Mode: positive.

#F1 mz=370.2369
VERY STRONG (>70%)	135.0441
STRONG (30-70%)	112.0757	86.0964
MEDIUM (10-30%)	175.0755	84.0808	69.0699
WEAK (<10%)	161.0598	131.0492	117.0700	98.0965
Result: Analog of Piperolein B (O=C(CCCCCCC=Cc1ccc2c(c1)OCO2)N1CCCCC1); mass difference +26.0157, +C2H2. (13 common, 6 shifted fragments) So [M+H]+ of C23H31NO3. Probably C2H2 more (two carbons and a double bond); the site is not known. The link is tentative. tR 13.0 min.

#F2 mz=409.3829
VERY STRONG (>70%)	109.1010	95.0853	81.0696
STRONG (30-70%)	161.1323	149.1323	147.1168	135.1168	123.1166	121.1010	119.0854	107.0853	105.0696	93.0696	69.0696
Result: Assigned ions: 109.1010 C8H13+, 95.0853 C7H11+, 81.0696 C6H9+. Ion formula C30H49+; adduct and structure open. tR 13.1 min.

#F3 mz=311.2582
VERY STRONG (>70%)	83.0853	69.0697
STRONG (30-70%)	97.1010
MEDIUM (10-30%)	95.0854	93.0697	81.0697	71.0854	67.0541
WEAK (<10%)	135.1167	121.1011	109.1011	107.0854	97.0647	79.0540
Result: Peaks explained: 97.1010 C7H13+, 83.0853 C6H11+, 69.0697 C5H9+. Ion formula C19H35O3+; adduct and structure open. tR 13.1 min.

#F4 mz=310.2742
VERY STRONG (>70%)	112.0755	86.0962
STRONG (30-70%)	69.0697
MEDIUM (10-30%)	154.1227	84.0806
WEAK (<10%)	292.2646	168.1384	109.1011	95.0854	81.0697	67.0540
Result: Peaks explained: 112.0755 C6H10NO+, 86.0962 C5H12N+, 69.0697 C5H9+. Ion formula C19H36NO2+; adduct and structure open. tR 13.1 min.

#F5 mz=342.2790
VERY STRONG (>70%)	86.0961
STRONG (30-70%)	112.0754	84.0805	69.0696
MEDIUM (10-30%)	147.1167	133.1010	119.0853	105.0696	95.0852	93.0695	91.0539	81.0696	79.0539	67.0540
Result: Ion formula C23H36NO+; adduct and structure open. tR 13.1 min.

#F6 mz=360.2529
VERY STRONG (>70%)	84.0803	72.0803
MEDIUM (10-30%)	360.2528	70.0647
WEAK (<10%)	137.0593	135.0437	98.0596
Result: Main product ions: 84.0803 C5H10N+, 72.0803 C4H10N+. C22H34NO3+; most likely C22H33NO3 as [M+H]+. No structure assigned. tR 13.2 min.
Chance of each structure for C22H33NO3 [M+H]+: 0.21 11-(1,3-benzodioxol-5-yl)-1-pyrrolidin-1-ylundecan-1-one, O=C(CCCCCCCCCCc1ccc2c(c1)OCO2)N1CCCC1 (in silico); 0.79 something else

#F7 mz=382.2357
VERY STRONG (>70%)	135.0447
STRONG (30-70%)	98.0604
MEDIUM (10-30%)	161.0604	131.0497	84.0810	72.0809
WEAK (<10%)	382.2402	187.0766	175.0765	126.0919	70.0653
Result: C22H33NNaO3+; most likely C22H33NO3 as [M+Na]+. No structure assigned. This ion alone may not settle the call. tR 13.3 min.

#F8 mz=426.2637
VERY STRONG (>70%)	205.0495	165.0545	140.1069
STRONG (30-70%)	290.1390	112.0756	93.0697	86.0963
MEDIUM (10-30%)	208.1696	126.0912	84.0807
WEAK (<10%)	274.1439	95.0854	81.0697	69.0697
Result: Fragments: 205.0495 C11H9O4+, 165.0545 C9H9O3+, 140.1069 C8H14NO+. C26H36NO4+; most likely C26H35NO4 as [M+H]+. No structure assigned. tR 13.3 min.

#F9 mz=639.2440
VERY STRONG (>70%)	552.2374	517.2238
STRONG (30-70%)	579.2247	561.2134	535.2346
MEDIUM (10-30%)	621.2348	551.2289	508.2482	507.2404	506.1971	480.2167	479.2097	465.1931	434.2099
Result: Assigned ions: 552.2374 C34H34NO6+, 551.2289 C32H31N4O5+, 508.2482 C33H34NO4+, 506.1971 C32H28NO5+, 480.2167 C31H30NO4+, 479.2097 C34H27N2O+. C35H35N4O8+; most likely C35H34N4O8 as [M+H]+. No structure assigned. tR 13.3 min.

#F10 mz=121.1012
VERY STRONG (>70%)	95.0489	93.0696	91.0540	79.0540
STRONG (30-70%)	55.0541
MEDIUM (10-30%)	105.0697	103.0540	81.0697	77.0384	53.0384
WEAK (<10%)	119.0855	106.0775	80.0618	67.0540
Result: Ion formula C9H13+; adduct and structure open. tR 13.3 min.

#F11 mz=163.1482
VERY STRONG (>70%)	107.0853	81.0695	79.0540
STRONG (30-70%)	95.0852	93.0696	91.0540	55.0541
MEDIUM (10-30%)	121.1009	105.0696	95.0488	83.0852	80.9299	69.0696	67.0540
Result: Ion formula C12H19+; adduct and structure open. tR 13.3 min.

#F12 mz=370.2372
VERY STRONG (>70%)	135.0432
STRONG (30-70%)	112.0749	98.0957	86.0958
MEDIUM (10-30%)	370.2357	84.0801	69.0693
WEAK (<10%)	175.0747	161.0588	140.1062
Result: Fragment formulas: 135.0432 C8H7O2+, 112.0749 C6H10NO+, 86.0958 C5H12N+. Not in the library, but it fragments like Piperolein B (O=C(CCCCCCC=Cc1ccc2c(c1)OCO2)N1CCCCC1) offset by +26.0157 = +C2H2. 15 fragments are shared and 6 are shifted. So [M+H]+ of C23H31NO3. Most simply C2H2 more (two carbons and a double bond), position undetermined. Treat the relationship as a lead only. tR 13.3 min.

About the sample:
Organism: Piper
Mass spectrometer: Orbitrap ID-X
Study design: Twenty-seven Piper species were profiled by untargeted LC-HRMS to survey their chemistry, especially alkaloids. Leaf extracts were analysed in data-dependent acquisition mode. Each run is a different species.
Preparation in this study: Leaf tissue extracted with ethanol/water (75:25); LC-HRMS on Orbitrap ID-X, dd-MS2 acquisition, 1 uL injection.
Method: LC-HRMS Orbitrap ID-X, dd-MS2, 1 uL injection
Extract: ethanol/water 75:25
Material: leaf
Dataset: Piper Plants LC-HRMS Screening
